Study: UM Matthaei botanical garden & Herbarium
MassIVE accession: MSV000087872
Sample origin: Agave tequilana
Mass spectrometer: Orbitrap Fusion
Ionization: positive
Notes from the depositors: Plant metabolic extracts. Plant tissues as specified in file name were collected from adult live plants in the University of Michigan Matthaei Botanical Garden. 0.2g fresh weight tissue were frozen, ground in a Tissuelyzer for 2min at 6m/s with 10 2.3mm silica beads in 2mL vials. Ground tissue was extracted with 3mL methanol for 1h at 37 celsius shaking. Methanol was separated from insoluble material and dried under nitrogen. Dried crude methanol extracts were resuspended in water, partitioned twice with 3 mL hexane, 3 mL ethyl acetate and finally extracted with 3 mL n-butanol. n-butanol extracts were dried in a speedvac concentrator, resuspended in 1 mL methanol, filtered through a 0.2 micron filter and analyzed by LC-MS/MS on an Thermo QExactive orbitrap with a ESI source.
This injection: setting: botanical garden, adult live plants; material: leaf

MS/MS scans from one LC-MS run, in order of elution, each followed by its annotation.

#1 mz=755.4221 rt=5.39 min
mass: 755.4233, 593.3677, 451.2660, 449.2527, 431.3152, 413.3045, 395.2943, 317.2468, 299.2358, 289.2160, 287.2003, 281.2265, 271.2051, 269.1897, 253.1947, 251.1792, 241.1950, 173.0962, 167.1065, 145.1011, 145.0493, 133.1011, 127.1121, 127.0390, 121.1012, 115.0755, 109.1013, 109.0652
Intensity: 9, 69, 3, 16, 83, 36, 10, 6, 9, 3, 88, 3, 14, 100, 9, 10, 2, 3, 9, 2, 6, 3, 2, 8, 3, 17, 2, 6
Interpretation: The ion is C39H63O14+. Class: Steroids and steroid derivatives. Estimated probability 0.99.
Assigned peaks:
755.4233: precursor
593.3677: C33H53O9+
449.2527: C25H37O7+
431.3152: C27H43O4+
413.3045: C27H41O3+
395.2943: C27H39O2+
317.2468: C21H33O2+
287.2003: C19H27O2+
271.2051: C19H27O+
269.1897: C19H25O+
253.1947: C19H25+
251.1792: C19H23+
167.1065: C10H15O2+
145.0493: C6H9O4+
127.0390: C6H7O3+
115.0755: C6H11O2+
109.0652: C7H9O+

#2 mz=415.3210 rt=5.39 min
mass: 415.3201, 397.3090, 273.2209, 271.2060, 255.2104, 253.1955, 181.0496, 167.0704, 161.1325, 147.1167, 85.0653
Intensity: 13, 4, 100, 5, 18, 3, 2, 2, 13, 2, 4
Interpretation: The ion is C27H43O3+. Estimated probability 1.00.
Assigned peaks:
415.3201: precursor
397.3090: C27H41O2+ (loss of H2O)
273.2209: C19H29O+
271.2060: C19H27O+
255.2104: C19H27+
161.1325: C12H17+

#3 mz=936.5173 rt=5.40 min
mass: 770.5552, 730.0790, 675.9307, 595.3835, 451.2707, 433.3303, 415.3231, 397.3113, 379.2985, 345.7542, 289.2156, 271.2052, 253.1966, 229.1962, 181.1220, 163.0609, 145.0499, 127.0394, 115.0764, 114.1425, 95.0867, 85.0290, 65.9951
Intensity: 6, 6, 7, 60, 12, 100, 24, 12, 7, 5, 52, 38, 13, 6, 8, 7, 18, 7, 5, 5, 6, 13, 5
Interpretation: The ion is C45H78NO19+. Class: Steroids and steroid derivatives. Estimated probability 0.99.
Assigned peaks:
595.3835: C33H55O9+
451.2707: C28H37NO4+•
433.3303: C27H45O4+
415.3231: C30H41N+•
379.2985: C27H39O+
289.2156: C19H29O2+
271.2052: C19H27O+
181.1220: C11H17O2+
163.0609: C6H11O5+
145.0499: C6H9O4+
127.0394: C6H7O3+
85.0290: C4H5O2+

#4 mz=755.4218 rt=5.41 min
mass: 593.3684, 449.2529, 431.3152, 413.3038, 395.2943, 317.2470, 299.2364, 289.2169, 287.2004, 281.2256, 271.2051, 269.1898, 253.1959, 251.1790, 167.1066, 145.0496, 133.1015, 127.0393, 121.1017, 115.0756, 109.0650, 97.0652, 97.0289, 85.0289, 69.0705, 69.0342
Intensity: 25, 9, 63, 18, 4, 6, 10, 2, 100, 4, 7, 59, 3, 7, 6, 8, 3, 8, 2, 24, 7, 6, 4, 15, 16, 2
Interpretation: Ion C39H63O14+, likely [M+H]+ of C39H62O14; structure open. Class: Steroids and steroid derivatives. Estimated probability 0.94.
Assigned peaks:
593.3684: C33H53O9+
449.2529: C25H37O7+
431.3152: C27H43O4+
413.3038: C27H41O3+
395.2943: C27H39O2+
317.2470: C21H33O2+
299.2364: C21H31O+
287.2004: C19H27O2+
271.2051: C19H27O+
269.1898: C19H25O+
251.1790: C19H23+
167.1066: C10H15O2+
145.0496: C6H9O4+
127.0393: C6H7O3+
115.0756: C6H11O2+
109.0650: C7H9O+
97.0652: C6H9O+
97.0289: C5H5O2+
85.0289: C4H5O2+
69.0705: C5H9+
Possible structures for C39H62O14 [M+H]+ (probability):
Pamaqueside, CC1CCC2(OC1)OC1CC3C4CCC5CC(OC6OC(CO)C(OC7OC(CO)C(O)C(O)C7O)C(O)C6O)CCC5(C)C4C(=O)CC3(C)C1C2C, p=0.42
something else, p=0.58

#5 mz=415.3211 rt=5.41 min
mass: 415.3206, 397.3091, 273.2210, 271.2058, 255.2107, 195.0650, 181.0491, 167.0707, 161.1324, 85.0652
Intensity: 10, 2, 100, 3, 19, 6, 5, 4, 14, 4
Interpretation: The ion is C27H43O3+. Estimated probability 0.98.
Assigned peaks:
415.3206: precursor
273.2210: C19H29O+
255.2107: C19H27+
161.1324: C12H17+
85.0652: C5H9O+

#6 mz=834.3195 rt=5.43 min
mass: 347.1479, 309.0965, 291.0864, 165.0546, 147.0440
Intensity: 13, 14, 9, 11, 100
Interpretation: No confident match or formula.

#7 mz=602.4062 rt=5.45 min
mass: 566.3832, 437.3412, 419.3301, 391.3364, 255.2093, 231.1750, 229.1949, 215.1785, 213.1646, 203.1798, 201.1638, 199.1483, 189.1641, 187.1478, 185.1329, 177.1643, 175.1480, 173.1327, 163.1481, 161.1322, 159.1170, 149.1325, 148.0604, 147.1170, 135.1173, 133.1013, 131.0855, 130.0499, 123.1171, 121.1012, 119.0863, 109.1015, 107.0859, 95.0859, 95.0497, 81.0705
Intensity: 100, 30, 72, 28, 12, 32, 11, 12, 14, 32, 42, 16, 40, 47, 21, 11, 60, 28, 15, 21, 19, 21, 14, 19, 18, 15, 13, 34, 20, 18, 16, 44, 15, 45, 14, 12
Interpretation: Ion C35H56NO7+, likely [M+H]+ of C35H55NO7; structure open. Estimated probability 0.97.
Assigned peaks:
566.3832: C35H52NO5+ (loss of 2 H2O)
437.3412: C30H45O2+
419.3301: C30H43O+
391.3364: C29H43+
231.1750: C16H23O+
229.1949: C17H25+
215.1785: C16H23+
213.1646: C16H21+
203.1798: C15H23+
201.1638: C15H21+
199.1483: C15H19+
189.1641: C14H21+
187.1478: C14H19+
185.1329: C14H17+
177.1643: C13H21+
175.1480: C13H19+
173.1327: C13H17+
163.1481: C12H19+
161.1322: C12H17+
159.1170: C12H15+
149.1325: C11H17+
148.0604: C5H10NO4+
147.1170: C11H15+
135.1173: C10H15+
133.1013: C10H13+
131.0855: C10H11+
130.0499: C5H8NO3+
123.1171: C9H15+
121.1012: C9H13+
119.0863: C9H11+
109.1015: C8H13+
107.0859: C8H11+
95.0859: C7H11+
95.0497: C6H7O+
81.0705: C6H9+

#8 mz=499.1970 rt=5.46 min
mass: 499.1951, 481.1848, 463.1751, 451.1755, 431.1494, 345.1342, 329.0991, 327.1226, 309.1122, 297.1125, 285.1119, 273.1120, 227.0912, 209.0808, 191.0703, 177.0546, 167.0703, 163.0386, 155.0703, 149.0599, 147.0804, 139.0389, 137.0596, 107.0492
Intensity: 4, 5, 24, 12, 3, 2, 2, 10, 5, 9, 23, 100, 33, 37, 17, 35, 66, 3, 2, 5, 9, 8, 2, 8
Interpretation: The ion is C27H31O9+. Estimated probability 0.96.
Assigned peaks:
499.1951: precursor
481.1848: C27H29O8+ (loss of H2O)
463.1751: C27H27O7+ (loss of 2 H2O)
451.1755: C26H27O7+ (loss of CH4O2)
327.1226: C19H19O5+
309.1122: C19H17O4+
297.1125: C18H17O4+
285.1119: C17H17O4+
273.1120: C16H17O4+
227.0912: C11H15O5+
209.0808: C11H13O4+
191.0703: C11H11O3+
177.0546: C10H9O3+
167.0703: C9H11O3+
149.0599: C9H9O2+
147.0804: C10H11O+
139.0389: C7H7O3+
107.0492: C7H7O+

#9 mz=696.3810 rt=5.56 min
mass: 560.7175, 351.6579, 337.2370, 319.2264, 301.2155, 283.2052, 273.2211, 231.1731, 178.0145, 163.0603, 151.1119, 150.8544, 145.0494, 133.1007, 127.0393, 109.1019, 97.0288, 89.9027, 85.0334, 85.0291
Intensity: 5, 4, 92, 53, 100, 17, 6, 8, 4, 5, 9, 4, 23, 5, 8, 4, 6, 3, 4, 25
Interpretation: Ion C32H58NO15+, likely [M+NH4]+ of C32H54O15; structure open. Estimated probability 0.98.
Assigned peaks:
337.2370: C20H33O4+
319.2264: C20H31O3+
301.2155: C20H29O2+
283.2052: C20H27O+
273.2211: C19H29O+
163.0603: C6H11O5+
151.1119: C10H15O+
145.0494: C6H9O4+
133.1007: C10H13+
127.0393: C6H7O3+
109.1019: C8H13+
97.0288: C5H5O2+
85.0291: C4H5O2+

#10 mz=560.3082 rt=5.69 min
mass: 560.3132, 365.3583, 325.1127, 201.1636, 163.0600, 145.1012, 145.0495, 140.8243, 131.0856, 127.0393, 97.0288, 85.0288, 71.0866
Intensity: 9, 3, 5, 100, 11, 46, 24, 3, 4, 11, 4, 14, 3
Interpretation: Ion C27H46NO11+, likely [M+NH4]+ of C27H42O11; structure open. Estimated probability 0.99.
Assigned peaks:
560.3132: precursor
325.1127: C12H21O10+
201.1636: C15H21+
163.0600: C6H11O5+
145.1012: C11H13+
145.0495: C6H9O4+
127.0393: C6H7O3+
97.0288: C5H5O2+
85.0288: C4H5O2+

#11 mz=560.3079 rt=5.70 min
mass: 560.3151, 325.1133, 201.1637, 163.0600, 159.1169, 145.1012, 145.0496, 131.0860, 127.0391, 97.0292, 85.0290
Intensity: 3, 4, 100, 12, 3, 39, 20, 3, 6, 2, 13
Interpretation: Ion C27H46NO11+, likely [M+NH4]+ of C27H42O11; structure open. Estimated probability 0.99.
Assigned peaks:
325.1133: C12H21O10+
201.1637: C15H21+
163.0600: C6H11O5+
145.1012: C11H13+
145.0496: C6H9O4+
127.0391: C6H7O3+
85.0290: C4H5O2+

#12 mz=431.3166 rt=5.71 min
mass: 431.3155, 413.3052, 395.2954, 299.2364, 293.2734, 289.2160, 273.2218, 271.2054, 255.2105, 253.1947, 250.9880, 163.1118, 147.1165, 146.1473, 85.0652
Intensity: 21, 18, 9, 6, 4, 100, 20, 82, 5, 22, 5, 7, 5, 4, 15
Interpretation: The ion is C27H43O4+. Estimated probability 1.00.
Assigned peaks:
431.3155: precursor
413.3052: C27H41O3+ (loss of H2O)
395.2954: C27H39O2+ (loss of 2 H2O)
299.2364: C21H31O+
289.2160: C19H29O2+
273.2218: C19H29O+
271.2054: C19H27O+
255.2105: C19H27+
253.1947: C19H25+
163.1118: C11H15O+
147.1165: C11H15+
85.0652: C5H9O+

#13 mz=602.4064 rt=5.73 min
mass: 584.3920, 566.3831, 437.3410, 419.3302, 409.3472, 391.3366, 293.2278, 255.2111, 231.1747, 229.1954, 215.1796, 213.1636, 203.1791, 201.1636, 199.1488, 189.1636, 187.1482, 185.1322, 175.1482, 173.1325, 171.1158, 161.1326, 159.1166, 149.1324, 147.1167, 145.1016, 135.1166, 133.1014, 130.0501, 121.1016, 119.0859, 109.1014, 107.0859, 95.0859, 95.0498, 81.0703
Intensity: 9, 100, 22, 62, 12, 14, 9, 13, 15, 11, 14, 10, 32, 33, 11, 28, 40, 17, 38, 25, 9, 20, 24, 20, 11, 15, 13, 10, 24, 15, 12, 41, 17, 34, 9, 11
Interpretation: Ion C35H56NO7+, likely [M+H]+ of C35H55NO7; structure open. Estimated probability 0.97.
Assigned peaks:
566.3831: C35H52NO5+ (loss of 2 H2O)
437.3410: C30H45O2+
419.3302: C30H43O+
409.3472: C29H45O+
391.3366: C29H43+
255.2111: C19H27+
231.1747: C16H23O+
229.1954: C17H25+
215.1796: C16H23+
213.1636: C16H21+
203.1791: C15H23+
201.1636: C15H21+
199.1488: C15H19+
189.1636: C14H21+
187.1482: C14H19+
185.1322: C14H17+
175.1482: C13H19+
173.1325: C13H17+
161.1326: C12H17+
159.1166: C12H15+
149.1324: C11H17+
147.1167: C11H15+
145.1016: C11H13+
135.1166: C10H15+
133.1014: C10H13+
130.0501: C5H8NO3+
121.1016: C9H13+
119.0859: C9H11+
109.1014: C8H13+
107.0859: C8H11+
95.0859: C7H11+
95.0498: C6H7O+
81.0703: C6H9+

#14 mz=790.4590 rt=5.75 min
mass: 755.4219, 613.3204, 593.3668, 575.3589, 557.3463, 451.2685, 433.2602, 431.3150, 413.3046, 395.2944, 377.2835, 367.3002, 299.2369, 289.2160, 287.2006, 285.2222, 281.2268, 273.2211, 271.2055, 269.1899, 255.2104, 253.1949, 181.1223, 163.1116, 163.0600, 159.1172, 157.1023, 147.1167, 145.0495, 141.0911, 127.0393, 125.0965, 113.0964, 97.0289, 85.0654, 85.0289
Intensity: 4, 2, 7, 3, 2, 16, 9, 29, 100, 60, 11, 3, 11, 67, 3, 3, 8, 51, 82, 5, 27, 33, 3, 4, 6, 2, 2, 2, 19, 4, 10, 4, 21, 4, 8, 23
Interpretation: Ion C39H68NO15+, likely [M+NH4]+ of C39H64O15; structure open. Class: Steroids and steroid derivatives. Estimated probability 0.99.
Assigned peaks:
593.3668: C33H53O9+
451.2685: C25H39O7+
431.3150: C27H43O4+
413.3046: C27H41O3+
395.2944: C27H39O2+
377.2835: C27H37O+
299.2369: C21H31O+
289.2160: C19H29O2+
281.2268: C21H29+
273.2211: C19H29O+
271.2055: C19H27O+
269.1899: C19H25O+
255.2104: C19H27+
253.1949: C19H25+
163.0600: C6H11O5+
145.0495: C6H9O4+
127.0393: C6H7O3+
125.0965: C8H13O+
113.0964: C7H13O+
85.0654: C5H9O+
85.0289: C4H5O2+

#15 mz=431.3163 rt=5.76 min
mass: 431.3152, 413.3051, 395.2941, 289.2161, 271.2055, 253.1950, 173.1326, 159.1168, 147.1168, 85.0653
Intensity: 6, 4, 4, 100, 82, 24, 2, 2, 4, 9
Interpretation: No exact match. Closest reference: Chlorogenin, CC1CCC2(OC1)OC1CC3C4CC(O)C5CC(O)CCC5(C)C4CCC3(C)C1C2C ([M+H]+ 433.3312), shifted by -2.0157 (-H2). So [M+H]+ of C27H42O4. Probably two fewer hydrogens (one more ring or double bond); the site is not known. The link is tentative. Possibly an in-source product of 14.
Assigned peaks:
431.3152: precursor
413.3051: C27H41O3+ (loss of H2O)
395.2941: C27H39O2+ (loss of 2 H2O)
289.2161: C19H29O2+
271.2055: C19H27O+
253.1950: C19H25+
159.1168: C12H15+

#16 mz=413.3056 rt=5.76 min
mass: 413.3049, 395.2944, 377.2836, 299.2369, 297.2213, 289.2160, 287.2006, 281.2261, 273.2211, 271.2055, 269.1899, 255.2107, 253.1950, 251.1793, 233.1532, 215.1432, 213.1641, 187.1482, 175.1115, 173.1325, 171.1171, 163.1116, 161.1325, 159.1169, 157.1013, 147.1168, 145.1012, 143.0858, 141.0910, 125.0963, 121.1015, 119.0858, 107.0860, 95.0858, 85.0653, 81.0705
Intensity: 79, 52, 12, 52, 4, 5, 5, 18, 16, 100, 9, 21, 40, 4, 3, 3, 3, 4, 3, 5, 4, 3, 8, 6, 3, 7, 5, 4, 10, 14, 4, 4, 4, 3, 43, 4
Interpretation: The ion is C27H41O3+. Class: Steroids and steroid derivatives. Estimated probability 0.99.
Assigned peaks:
413.3049: precursor
395.2944: C27H39O2+ (loss of H2O)
377.2836: C27H37O+ (loss of 2 H2O)
299.2369: C21H31O+
297.2213: C21H29O+
289.2160: C19H29O2+
287.2006: C19H27O2+
281.2261: C21H29+
273.2211: C19H29O+
271.2055: C19H27O+
269.1899: C19H25O+
255.2107: C19H27+
253.1950: C19H25+
173.1325: C13H17+
161.1325: C12H17+
159.1169: C12H15+
147.1168: C11H15+
145.1012: C11H13+
141.0910: C8H13O2+
125.0963: C8H13O+
121.1015: C9H13+
107.0860: C8H11+
85.0653: C5H9O+
81.0705: C6H9+

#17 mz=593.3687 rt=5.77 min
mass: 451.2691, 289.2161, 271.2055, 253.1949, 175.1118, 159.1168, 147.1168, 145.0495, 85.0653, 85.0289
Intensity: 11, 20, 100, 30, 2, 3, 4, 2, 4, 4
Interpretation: Ion C33H53O9+, likely [M+H]+ of C33H52O9; structure open. Class: Steroids and steroid derivatives. Estimated probability 0.97.
Assigned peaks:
451.2691: C25H39O7+
289.2161: C19H29O2+
271.2055: C19H27O+
253.1949: C19H25+
85.0653: C5H9O+
85.0289: C4H5O2+

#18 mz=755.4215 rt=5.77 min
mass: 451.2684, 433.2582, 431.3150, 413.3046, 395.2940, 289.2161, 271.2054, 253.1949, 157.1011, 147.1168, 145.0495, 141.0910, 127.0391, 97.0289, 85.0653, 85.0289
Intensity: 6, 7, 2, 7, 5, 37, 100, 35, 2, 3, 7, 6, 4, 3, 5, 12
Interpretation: The ion is C39H63O14+. Class: Steroids and steroid derivatives. Estimated probability 0.99.
Assigned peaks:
451.2684: C25H39O7+
433.2582: C25H37O6+
413.3046: C27H41O3+
395.2940: C27H39O2+
289.2161: C19H29O2+
271.2054: C19H27O+
253.1949: C19H25+
145.0495: C6H9O4+
141.0910: C8H13O2+
127.0391: C6H7O3+
85.0653: C5H9O+
85.0289: C4H5O2+
